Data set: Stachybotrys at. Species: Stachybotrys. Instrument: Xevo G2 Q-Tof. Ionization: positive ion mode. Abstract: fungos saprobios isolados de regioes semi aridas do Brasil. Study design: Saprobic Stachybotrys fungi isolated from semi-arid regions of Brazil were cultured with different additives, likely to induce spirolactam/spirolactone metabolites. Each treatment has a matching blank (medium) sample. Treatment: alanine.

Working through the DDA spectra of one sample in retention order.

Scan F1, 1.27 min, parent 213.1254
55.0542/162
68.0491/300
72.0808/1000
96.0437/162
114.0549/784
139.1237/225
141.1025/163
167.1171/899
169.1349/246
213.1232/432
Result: C10H17N2O3+; most likely C10H16N2O3 as [M+H]+. No structure assigned. (p = 0.84).
Annotated peaks: m/z 55.0542 C4H7+; m/z 68.0491 C4H6N+; m/z 72.0808 C4H10N+; m/z 96.0437 C5H6NO+; m/z 114.0549 C5H8NO2+ (C5H9NO lost); m/z 139.1237 C8H15N2+ (C2H2O3 lost); m/z 141.1025 C7H13N2O+ (C3H4O2 lost); m/z 167.1171 C9H15N2O+ (CH2O2 lost); m/z 213.1232 C10H17N2O3+ (precursor)

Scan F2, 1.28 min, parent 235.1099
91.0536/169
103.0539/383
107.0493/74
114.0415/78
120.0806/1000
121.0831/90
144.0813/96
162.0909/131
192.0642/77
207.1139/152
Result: C12H15N2O3+; most likely C12H14N2O3 as [M+H]+. No structure assigned. (p = 0.94).
Chance of each structure for C12H14N2O3 [M+H]+: CYCLO(-PHE-SER), O=C1NC(Cc2ccccc2)C(=O)NC1CO, p=43%; 6-benzyl-3-hydroxy-3-methylpiperazine-2,5-dione, CC1(O)NC(=O)C(Cc2ccccc2)NC1=O, p=6%; NC(CO)C1=NC(Cc2ccccc2)C(=O)O1 (in silico), p=3%; other, p=48%
Annotated peaks: m/z 91.0536 C7H7+; m/z 103.0539 C8H7+; m/z 107.0493 C7H7O+; m/z 120.0806 C8H10N+; m/z 144.0813 C10H10N+ (C2H5NO3 lost); m/z 162.0909 C10H12NO+ (C2H3NO2 lost); m/z 192.0642 C10H10NO3+ (C2H5N lost)

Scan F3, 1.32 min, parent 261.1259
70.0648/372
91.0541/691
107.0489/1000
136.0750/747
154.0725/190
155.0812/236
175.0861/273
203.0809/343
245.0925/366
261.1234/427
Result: C14H16N2O3, [M+H]+: cyclo(tyrosyl-prolyl) or an isomer (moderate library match). O=C1C(Cc2ccc(O)cc2)N=C(O)C2CCCN12.
Annotated peaks: m/z 70.0648 C4H8N+; m/z 91.0541 C7H7+; m/z 107.0489 C7H7O+; m/z 136.0750 C8H10NO+; m/z 154.0725 C7H10N2O2+•; m/z 155.0812 C7H11N2O2+; m/z 261.1234 C14H17N2O3+ (precursor)

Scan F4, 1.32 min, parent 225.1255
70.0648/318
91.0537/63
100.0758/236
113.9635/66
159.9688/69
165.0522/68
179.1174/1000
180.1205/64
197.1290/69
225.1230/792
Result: The ion is C11H17N2O3+. (p = 0.98).
Annotated peaks: m/z 70.0648 C4H8N+; m/z 91.0537 C7H7+; m/z 100.0758 C5H10NO+; m/z 179.1174 C10H15N2O+ (CH2O2 lost); m/z 197.1290 C10H17N2O2+ (CO lost); m/z 225.1230 C11H17N2O3+ (precursor)

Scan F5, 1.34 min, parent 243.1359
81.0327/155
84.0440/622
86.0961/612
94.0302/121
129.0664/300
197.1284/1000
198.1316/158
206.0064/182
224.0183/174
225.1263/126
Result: C11H19N2O4+; most likely C11H18N2O4 as [M+H]+. No structure assigned. Class: Carboxylic acids and derivatives. (p = 0.81).
Chance of each structure for C11H18N2O4 [M+H]+: Pyroglutamylleucine, CC(C)CC(NC(=O)C1CCC(=O)N1)C(=O)O, p=8%; PyroglutamylIsoleucine, CCC(C)C(NC(=O)C1CCC(=O)N1)C(=O)O, p=5%; other, p=87%
Annotated peaks: m/z 81.0327 C5H5O+; m/z 84.0440 C4H6NO+; m/z 86.0961 C5H12N+; m/z 129.0664 C5H9N2O2+; m/z 197.1284 C10H17N2O2+ (CH2O2 lost)

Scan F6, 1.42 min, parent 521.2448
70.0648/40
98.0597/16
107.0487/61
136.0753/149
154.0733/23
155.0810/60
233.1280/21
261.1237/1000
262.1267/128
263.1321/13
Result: The ion is C28H33N4O6+. (p = 1.00).
Annotated peaks: m/z 70.0648 C4H8N+; m/z 107.0487 C7H7O+; m/z 136.0753 C8H10NO+; m/z 155.0810 C7H11N2O2+; m/z 261.1237 C14H17N2O3+

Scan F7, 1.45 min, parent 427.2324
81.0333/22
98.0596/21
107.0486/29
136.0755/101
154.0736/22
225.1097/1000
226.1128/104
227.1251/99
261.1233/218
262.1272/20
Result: No confident match or formula.

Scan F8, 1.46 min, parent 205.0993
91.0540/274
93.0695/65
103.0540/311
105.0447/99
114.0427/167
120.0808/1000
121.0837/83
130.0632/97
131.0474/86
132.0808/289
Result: C11H13N2O2+; most likely C11H12N2O2 as [M+H]+. No structure assigned. Class: Carboxylic acids and derivatives. (p = 0.95).
Chance of each structure for C11H12N2O2 [M+H]+: O=C1CNC(=O)C(Cc2ccccc2)N1, p=30%; 2-(aminomethyl)-4-benzyl-4H-1,3-oxazol-5-one, NCC1=NC(Cc2ccccc2)C(=O)O1, p=7%; NC1=NC(Cc2ccccc2)C(=O)OC1 (in silico), p=4%; other, p=59%
Annotated peaks: m/z 91.0540 C7H7+; m/z 93.0695 C7H9+; m/z 103.0540 C8H7+; m/z 105.0447 C6H5N2+; m/z 120.0808 C8H10N+ (C3H3NO2 lost); m/z 132.0808 C9H10N+ (C2H3NO2 lost)

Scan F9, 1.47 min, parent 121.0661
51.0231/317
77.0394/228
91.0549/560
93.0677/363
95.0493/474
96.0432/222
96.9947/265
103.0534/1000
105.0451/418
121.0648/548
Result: The ion is C8H9O+. (p = 1.00).
Annotated peaks: m/z 51.0231 C4H3+ (C4H6O lost); m/z 77.0394 C6H5+ (C2H4O lost); m/z 91.0549 C7H7+ (CH2O lost); m/z 95.0493 C6H7O+ (C2H2 lost); m/z 103.0534 C8H7+ (H2O lost); m/z 121.0648 C8H9O+ (precursor)

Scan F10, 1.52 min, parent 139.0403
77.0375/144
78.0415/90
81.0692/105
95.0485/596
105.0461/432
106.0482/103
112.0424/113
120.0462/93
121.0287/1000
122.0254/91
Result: The ion is C7H7O3+. (p = 1.00).
Chance of each structure for C7H6O3 [M+H]+: 4-Hydroxybenzoic acid, O=C(O)c1ccc(O)cc1, p=7%; Salicylic acid, O=C(O)c1ccccc1O, p=3%; other, p=90%
Annotated peaks: m/z 77.0375 C6H5+ (CH2O3 lost); m/z 95.0485 C6H7O+ (CO2 lost); m/z 121.0287 C7H5O2+ (H2O lost)

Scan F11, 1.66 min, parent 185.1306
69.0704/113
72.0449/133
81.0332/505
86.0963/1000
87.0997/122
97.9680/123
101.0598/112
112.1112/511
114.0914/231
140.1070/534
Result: C9H17N2O2+; most likely C9H16N2O2 as [M+H]+. No structure assigned. (p = 0.96).
Chance of each structure for C9H16N2O2 [M+H]+: 3-[(2S)-Butan-2-yl]-6-methylpiperazine-2,5-dione, CCC(C)C1NC(=O)C(C)NC1=O, p=15%; 3-methyl-6-(2-methylpropyl)piperazine-2,5-dione, CC(C)CC1NC(=O)C(C)NC1=O, p=13%; other, p=72%
Annotated peaks: m/z 69.0704 C5H9+; m/z 72.0449 C3H6NO+; m/z 81.0332 C5H5O+; m/z 86.0963 C5H12N+ (C4H5NO2 lost); m/z 101.0598 C5H9O2+ (C4H8N2 lost); m/z 112.1112 C7H14N+ (C2H3NO2 lost); m/z 114.0914 C6H12NO+ (C3H5NO lost); m/z 140.1070 C8H14NO+ (CH3NO lost)

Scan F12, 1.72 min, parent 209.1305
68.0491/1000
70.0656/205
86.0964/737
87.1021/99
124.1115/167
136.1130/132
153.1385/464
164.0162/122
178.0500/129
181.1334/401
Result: The ion is C11H17N2O2+. (p = 0.98).
Annotated peaks: m/z 68.0491 C4H6N+; m/z 70.0656 C4H8N+; m/z 86.0964 C5H12N+; m/z 124.1115 C8H14N+ (C3H3NO2 lost); m/z 153.1385 C9H17N2+ (C2O2 lost); m/z 181.1334 C10H17N2O+ (CO lost)

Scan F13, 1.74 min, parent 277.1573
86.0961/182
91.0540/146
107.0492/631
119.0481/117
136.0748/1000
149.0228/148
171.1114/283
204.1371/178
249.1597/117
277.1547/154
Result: Tentative: Cyclo(Tyr-Leu) (C15H20N2O3, [M+H]+), CC(C)CC1NC(=O)C(Cc2ccc(O)cc2)NC1=O, or a close isomer.
Annotated peaks: m/z 86.0961 C5H12N+; m/z 91.0540 C7H7+; m/z 107.0492 C7H7O+; m/z 119.0481 C8H7O+; m/z 136.0748 C8H10NO+; m/z 171.1114 C8H15N2O2+; m/z 204.1371 C13H18NO+ (C2H3NO2 lost); m/z 249.1597 C14H21N2O2+ (CO lost); m/z 277.1547 C15H21N2O3+ (precursor)

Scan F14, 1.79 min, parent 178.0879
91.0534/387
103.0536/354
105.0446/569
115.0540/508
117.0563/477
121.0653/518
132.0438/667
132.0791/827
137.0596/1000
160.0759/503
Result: The ion is C10H12NO2+. (p = 0.99).
Annotated peaks: m/z 91.0534 C7H7+ (C3H5NO2 lost); m/z 103.0536 C8H7+ (C2H5NO2 lost); m/z 115.0540 C9H7+ (CH5NO2 lost); m/z 117.0563 C8H7N+•; m/z 121.0653 C8H9O+ (C2H3NO lost); m/z 132.0438 C8H6NO+ (C2H6O lost); m/z 137.0596 C8H9O2+ (C2H3N lost); m/z 160.0759 C10H10NO+ (H2O lost)

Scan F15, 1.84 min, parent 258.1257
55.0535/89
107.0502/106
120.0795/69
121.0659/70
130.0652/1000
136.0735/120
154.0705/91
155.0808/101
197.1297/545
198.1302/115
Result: C14H16N3O2+; most likely C14H15N3O2 as [M+H]+. No structure assigned. (p = 0.90).
Chance of each structure for C14H15N3O2 [M+H]+: Indolemycin, CN=C1N=C(O)C(C(C)c2c[nH]c3ccccc23)O1, p=32%; other, p=68%
Annotated peaks: m/z 55.0535 C4H7+; m/z 120.0795 C8H10N+; m/z 130.0652 C9H8N+; m/z 155.0808 C7H11N2O2+

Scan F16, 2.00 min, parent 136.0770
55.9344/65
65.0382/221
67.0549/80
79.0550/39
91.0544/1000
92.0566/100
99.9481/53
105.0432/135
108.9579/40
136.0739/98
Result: The ion is C8H10NO+. (p = 1.00).
Annotated peaks: m/z 65.0382 C5H5+ (C3H5NO lost); m/z 67.0549 C5H7+ (C3H3NO lost); m/z 91.0544 C7H7+ (CH3NO lost); m/z 136.0739 C8H10NO+ (precursor)

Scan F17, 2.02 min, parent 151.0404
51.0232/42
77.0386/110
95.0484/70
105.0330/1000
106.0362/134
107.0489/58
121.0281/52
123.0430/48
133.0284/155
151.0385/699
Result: The ion is C8H7O3+. (p = 0.92).
Annotated peaks: m/z 51.0232 C4H3+; m/z 77.0386 C6H5+ (C2H2O3 lost); m/z 95.0484 C6H7O+ (C2O2 lost); m/z 105.0330 C7H5O+ (CH2O2 lost); m/z 107.0489 C7H7O+ (CO2 lost); m/z 121.0281 C7H5O2+ (CH2O lost); m/z 123.0430 C7H7O2+ (CO lost); m/z 133.0284 C8H5O2+ (H2O lost); m/z 151.0385 C8H7O3+ (precursor)

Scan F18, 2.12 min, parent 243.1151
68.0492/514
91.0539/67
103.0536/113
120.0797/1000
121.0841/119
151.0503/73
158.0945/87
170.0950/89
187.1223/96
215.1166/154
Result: The ion is C14H15N2O2+. Class: Carboxylic acids and derivatives. (p = 0.98).
Annotated peaks: m/z 68.0492 C4H6N+; m/z 91.0539 C7H7+; m/z 103.0536 C8H7+; m/z 120.0797 C8H10N+; m/z 151.0503 C7H7N2O2+ (C7H8 lost); m/z 170.0950 C12H12N+ (C2H3NO2 lost); m/z 187.1223 C12H15N2+ (C2O2 lost); m/z 215.1166 C13H15N2O+ (CO lost)

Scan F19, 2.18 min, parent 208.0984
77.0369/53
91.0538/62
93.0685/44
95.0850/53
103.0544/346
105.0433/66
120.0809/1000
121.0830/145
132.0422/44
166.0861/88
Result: C11H13NO3, [M+H]+: N-acetylphenylalanine or an isomer (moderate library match). CC(=O)NC(Cc1ccccc1)C(=O)O.
Annotated peaks: m/z 91.0538 C7H7+; m/z 103.0544 C8H7+; m/z 120.0809 C8H10N+ (C3H4O3 lost); m/z 166.0861 C9H12NO2+ (C2H2O lost)

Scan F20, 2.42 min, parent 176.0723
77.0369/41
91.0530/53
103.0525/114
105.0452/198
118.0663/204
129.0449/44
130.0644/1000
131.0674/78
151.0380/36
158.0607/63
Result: C10H10NO2+; most likely C10H9NO2 as [M+H]+. No structure assigned. (p = 0.97).
Annotated peaks: m/z 91.0530 C7H7+ (C3H3NO2 lost); m/z 130.0644 C9H8N+ (CH2O2 lost); m/z 158.0607 C10H8NO+ (H2O lost)

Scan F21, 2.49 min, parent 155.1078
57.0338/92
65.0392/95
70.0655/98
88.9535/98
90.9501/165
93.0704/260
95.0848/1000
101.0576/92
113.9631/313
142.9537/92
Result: The ion is C9H15O2+. (p = 0.98).
Annotated peaks: m/z 57.0338 C3H5O+ (C6H10O lost); m/z 65.0392 C5H5+ (C4H10O2 lost); m/z 93.0704 C7H9+ (C2H6O2 lost); m/z 95.0848 C7H11+ (C2H4O2 lost)

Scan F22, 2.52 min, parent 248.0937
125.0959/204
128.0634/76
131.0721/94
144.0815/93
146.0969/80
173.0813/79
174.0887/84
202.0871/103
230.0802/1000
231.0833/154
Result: C13H14NO4+; most likely C13H13NO4 as [M+H]+. No structure assigned. (p = 0.83).
Annotated peaks: m/z 144.0815 C10H10N+; m/z 146.0969 C10H12N+; m/z 202.0871 C12H12NO2+ (CH2O2 lost); m/z 230.0802 C13H12NO3+ (H2O lost)

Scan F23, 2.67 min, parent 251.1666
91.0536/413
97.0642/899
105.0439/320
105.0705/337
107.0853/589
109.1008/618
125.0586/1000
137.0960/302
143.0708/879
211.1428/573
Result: The ion is C15H23O3+. (p = 1.00).
Annotated peaks: m/z 91.0536 C7H7+; m/z 97.0642 C6H9O+; m/z 105.0705 C8H9+; m/z 107.0853 C8H11+; m/z 109.1008 C8H13+; m/z 125.0586 C7H9O2+; m/z 137.0960 C9H13O+; m/z 143.0708 C7H11O3+

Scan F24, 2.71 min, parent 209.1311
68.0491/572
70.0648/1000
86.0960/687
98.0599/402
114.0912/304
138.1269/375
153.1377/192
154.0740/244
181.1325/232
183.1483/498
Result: The ion is C11H17N2O2+. (p = 0.91).
Annotated peaks: m/z 68.0491 C4H6N+; m/z 70.0648 C4H8N+; m/z 86.0960 C5H12N+; m/z 98.0599 C5H8NO+; m/z 114.0912 C6H12NO+ (C5H5NO lost); m/z 138.1269 C9H16N+ (C2HNO2 lost); m/z 153.1377 C9H17N2+ (C2O2 lost); m/z 154.0740 C7H10N2O2+•; m/z 181.1325 C10H17N2O+ (CO lost)

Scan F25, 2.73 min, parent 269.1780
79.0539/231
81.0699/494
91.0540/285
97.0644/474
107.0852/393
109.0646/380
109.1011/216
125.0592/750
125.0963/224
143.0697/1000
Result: The ion is C15H25O4+. (p = 0.95).
Annotated peaks: m/z 79.0539 C6H7+; m/z 81.0699 C6H9+; m/z 91.0540 C7H7+; m/z 97.0644 C6H9O+; m/z 107.0852 C8H11+; m/z 109.0646 C7H9O+; m/z 109.1011 C8H13+; m/z 125.0592 C7H9O2+; m/z 125.0963 C8H13O+; m/z 143.0697 C7H11O3+

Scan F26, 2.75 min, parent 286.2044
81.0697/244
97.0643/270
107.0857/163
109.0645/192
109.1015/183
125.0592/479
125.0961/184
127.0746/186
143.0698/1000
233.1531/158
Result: C15H28NO4+; most likely C15H24O4 as [M+NH4]+. No structure assigned. (p = 0.98).
Annotated peaks: m/z 81.0697 C6H9+; m/z 97.0643 C6H9O+; m/z 107.0857 C8H11+; m/z 109.0645 C7H9O+; m/z 109.1015 C8H13+; m/z 125.0592 C7H9O2+; m/z 125.0961 C8H13O+; m/z 127.0746 C7H11O2+; m/z 143.0698 C7H11O3+; m/z 233.1531 C15H21O2+ (2 H2O + NH3 lost)

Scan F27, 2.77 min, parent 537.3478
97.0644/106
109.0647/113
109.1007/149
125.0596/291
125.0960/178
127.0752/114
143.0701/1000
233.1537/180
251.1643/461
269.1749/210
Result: The ion is C30H49O8+. (p = 0.98).
Annotated peaks: m/z 97.0644 C6H9O+; m/z 109.0647 C7H9O+; m/z 109.1007 C8H13+; m/z 125.0596 C7H9O2+; m/z 125.0960 C8H13O+; m/z 127.0752 C7H11O2+; m/z 143.0701 C7H11O3+; m/z 233.1537 C15H21O2+; m/z 251.1643 C15H23O3+; m/z 269.1749 C15H25O4+

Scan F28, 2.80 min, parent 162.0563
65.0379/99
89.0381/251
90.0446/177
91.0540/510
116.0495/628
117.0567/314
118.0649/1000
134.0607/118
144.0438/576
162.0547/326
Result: Level 2: Indole-3-carboxylic acid | C9H7NO2 | [M+H]+ | O=C(O)c1c[nH]c2ccccc12.
Annotated peaks: m/z 65.0379 C5H5+ (C4H3NO2 lost); m/z 89.0381 C7H5+ (C2H3NO2 lost); m/z 91.0540 C7H7+ (C2HNO2 lost); m/z 116.0495 C8H6N+ (CH2O2 lost); m/z 117.0567 C8H7N+•; m/z 118.0649 C8H8N+ (CO2 lost); m/z 144.0438 C9H6NO+ (H2O lost); m/z 162.0547 C9H8NO2+ (precursor)

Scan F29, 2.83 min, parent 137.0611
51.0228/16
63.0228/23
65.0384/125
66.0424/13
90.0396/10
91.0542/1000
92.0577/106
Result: C8H9O2+; most likely C8H8O2 as [M+H]+. No structure assigned. (p = 0.81).
Chance of each structure for C8H8O2 [M+H]+: 3,4-Dihydroxystyrene, C=Cc1ccc(O)c(O)c1, p=16%; 2-hydroxy-3-methylcyclohepta-2,4,6-trien-1-one, Cc1ccccc(=O)c1O, p=4%; 2'-Hydroxyacetophenone, CC(=O)c1ccccc1O, p=3%; Phenylacetic acid, O=C(O)Cc1ccccc1, p=3%; other, p=74%
Annotated peaks: m/z 65.0384 C5H5+ (C3H4O2 lost); m/z 91.0542 C7H7+ (CH2O2 lost)

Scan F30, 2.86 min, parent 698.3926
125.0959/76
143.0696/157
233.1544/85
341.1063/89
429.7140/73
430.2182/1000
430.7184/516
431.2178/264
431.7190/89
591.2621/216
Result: Not annotated.
